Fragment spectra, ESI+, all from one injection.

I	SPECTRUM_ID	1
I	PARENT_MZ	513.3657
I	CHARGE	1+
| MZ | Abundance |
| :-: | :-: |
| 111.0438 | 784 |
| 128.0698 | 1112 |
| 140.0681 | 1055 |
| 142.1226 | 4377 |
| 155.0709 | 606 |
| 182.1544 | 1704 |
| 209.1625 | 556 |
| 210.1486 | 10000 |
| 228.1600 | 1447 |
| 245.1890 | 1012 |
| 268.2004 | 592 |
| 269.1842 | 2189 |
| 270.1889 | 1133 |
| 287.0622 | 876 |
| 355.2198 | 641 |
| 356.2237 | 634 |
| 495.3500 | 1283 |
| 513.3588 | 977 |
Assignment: C26H49N4O6+; most likely C26H48N4O6 as [M+H]+. No structure assigned. Likely class: Fatty Acyls. Confidence 0.95. Elutes at 3.7 min.
Peaks: m/z 513.3588 precursor; m/z 245.1890 C17H25O+; m/z 228.1600 C12H22NO3+; m/z 210.1486 C12H20NO2+; m/z 182.1544 C11H20NO+; m/z 155.0709 C8H11O3+; m/z 142.1226 C8H16NO+; m/z 128.0698 C6H10NO2+; m/z 111.0438 C6H7O2+

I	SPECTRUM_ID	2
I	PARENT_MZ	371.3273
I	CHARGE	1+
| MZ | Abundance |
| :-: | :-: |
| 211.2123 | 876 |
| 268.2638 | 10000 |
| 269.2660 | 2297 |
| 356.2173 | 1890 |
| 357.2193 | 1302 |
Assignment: Ion formula C21H43N2O3+; adduct and structure open. Confidence 0.95. Elutes at 5.9 min.
Peaks: m/z 268.2638 C17H34NO+ (C4H9NO2 lost)

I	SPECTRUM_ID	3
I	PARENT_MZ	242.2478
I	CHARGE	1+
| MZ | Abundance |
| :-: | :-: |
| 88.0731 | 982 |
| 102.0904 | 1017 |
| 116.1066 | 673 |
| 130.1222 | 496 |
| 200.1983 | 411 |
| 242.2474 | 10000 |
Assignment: C15H32NO+; most likely C15H31NO as [M+H]+. No structure assigned. Confidence 0.99. Elutes at 7.3 min.
Structure candidates for C15H31NO [M+H]+, most likely first: N-methyltetradecanamide, CCCCCCCCCCCCCC(=O)NC 0.09; Pentadecanamide, CCCCCCCCCCCCCCC(N)=O 0.06; other 0.85
Peaks: m/z 242.2474 precursor; m/z 130.1222 C7H16NO+ (C8H16 lost); m/z 116.1066 C6H14NO+ (C9H18 lost); m/z 102.0904 C5H12NO+ (C10H20 lost)

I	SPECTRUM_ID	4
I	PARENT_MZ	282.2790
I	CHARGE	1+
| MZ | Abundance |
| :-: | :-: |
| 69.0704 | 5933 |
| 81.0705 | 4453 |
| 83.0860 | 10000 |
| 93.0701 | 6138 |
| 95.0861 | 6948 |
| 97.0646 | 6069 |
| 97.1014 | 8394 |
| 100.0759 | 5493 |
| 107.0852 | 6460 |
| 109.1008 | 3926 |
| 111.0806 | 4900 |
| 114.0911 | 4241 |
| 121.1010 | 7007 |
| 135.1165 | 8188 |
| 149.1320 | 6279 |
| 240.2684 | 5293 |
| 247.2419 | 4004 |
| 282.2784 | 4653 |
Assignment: Ion formula C18H36NO+; adduct and structure open. Confidence 1.00. Elutes at 7.9 min.
Peaks: m/z 282.2784 precursor; m/z 247.2419 C18H31+ (H2O + NH3 lost); m/z 240.2684 C16H34N+ (C2H2O lost); m/z 149.1320 C11H17+ (C7H19NO lost); m/z 135.1165 C10H15+ (C8H21NO lost); m/z 121.1010 C9H13+ (C9H23NO lost); m/z 114.0911 C6H12NO+ (C12H24 lost); m/z 111.0806 C7H11O+ (C11H25N lost); m/z 109.1008 C8H13+ (C10H23NO lost); m/z 107.0852 C8H11+ (C10H25NO lost); m/z 100.0759 C5H10NO+ (C13H26 lost); m/z 97.1014 C7H13+ (C11H23NO lost); m/z 97.0646 C6H9O+ (C12H27N lost); m/z 95.0861 C7H11+ (C11H25NO lost); m/z 93.0701 C7H9+ (C11H27NO lost); m/z 83.0860 C6H11+ (C12H25NO lost); m/z 81.0705 C6H9+; m/z 69.0704 C5H9+

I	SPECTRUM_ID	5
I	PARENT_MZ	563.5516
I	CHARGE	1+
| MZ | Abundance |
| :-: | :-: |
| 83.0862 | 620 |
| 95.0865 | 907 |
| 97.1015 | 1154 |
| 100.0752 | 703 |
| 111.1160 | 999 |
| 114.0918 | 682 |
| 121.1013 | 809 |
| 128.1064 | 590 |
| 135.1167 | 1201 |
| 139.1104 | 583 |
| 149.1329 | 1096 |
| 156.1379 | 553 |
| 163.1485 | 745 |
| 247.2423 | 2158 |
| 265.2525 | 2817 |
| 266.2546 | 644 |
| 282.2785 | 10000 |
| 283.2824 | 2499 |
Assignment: Ion formula C36H71N2O2+; adduct and structure open. Confidence 1.00. Elutes at 8.0 min.
Peaks: m/z 282.2785 C18H36NO+; m/z 265.2525 C18H33O+; m/z 247.2423 C18H31+; m/z 163.1485 C12H19+; m/z 156.1379 C9H18NO+; m/z 149.1329 C11H17+; m/z 135.1167 C10H15+; m/z 128.1064 C7H14NO+; m/z 121.1013 C9H13+; m/z 114.0918 C6H12NO+; m/z 111.1160 C8H15+; m/z 100.0752 C5H10NO+; m/z 97.1015 C7H13+; m/z 83.0862 C6H11+

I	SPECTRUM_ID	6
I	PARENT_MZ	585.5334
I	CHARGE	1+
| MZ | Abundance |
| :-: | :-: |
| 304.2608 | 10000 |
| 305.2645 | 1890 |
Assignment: Ion formula C36H70N2NaO2+; adduct and structure open. Confidence 0.94. Elutes at 8.0 min.
Peaks: m/z 304.2608 C18H35NNaO+

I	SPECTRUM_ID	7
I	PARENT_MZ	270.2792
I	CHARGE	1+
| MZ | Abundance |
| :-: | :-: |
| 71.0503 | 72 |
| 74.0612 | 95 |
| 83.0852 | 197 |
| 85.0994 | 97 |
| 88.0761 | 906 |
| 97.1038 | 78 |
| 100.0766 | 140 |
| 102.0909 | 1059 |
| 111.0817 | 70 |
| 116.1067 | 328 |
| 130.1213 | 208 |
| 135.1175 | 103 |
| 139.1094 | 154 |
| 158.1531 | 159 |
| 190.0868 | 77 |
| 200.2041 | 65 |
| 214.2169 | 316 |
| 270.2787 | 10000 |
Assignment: C17H36NO+; most likely C17H35NO as [M+H]+. No structure assigned. Confidence 0.97. Elutes at 8.0 min.
Peaks: m/z 270.2787 precursor; m/z 214.2169 C13H28NO+ (C4H8 lost); m/z 158.1531 C9H20NO+ (C8H16 lost); m/z 135.1175 C10H15+ (C7H21NO lost); m/z 116.1067 C6H14NO+ (C11H22 lost); m/z 102.0909 C5H12NO+ (C12H24 lost); m/z 88.0761 C4H10NO+ (C13H26 lost); m/z 83.0852 C6H11+ (C11H25NO lost)

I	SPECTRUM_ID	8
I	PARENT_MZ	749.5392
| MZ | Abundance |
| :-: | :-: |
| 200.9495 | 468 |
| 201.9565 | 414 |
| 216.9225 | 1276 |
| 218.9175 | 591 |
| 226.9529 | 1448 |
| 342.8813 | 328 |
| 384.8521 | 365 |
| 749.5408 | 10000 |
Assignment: Unknown. Elutes at 8.6 min.

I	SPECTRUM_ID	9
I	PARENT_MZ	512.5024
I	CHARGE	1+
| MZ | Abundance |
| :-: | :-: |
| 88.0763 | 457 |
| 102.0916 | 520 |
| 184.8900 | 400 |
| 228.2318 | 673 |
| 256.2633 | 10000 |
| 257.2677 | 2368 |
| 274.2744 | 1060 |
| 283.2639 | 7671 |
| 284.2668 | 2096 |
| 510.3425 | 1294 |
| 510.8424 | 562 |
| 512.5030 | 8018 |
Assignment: Ion formula C32H66NO3+; adduct and structure open. Confidence 0.99. Elutes at 9.0 min.
Peaks: m/z 512.5030 precursor; m/z 283.2639 C18H35O2+; m/z 274.2744 C16H36NO2+; m/z 256.2633 C16H34NO+; m/z 228.2318 C14H30NO+; m/z 102.0916 C5H12NO+; m/z 88.0763 C4H10NO+

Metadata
Source given for the study: Marine Sediment
Instrument: impact
Run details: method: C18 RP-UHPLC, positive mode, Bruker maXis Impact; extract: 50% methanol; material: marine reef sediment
Data set: SEED Sediment Samples Dec 2018
Accession: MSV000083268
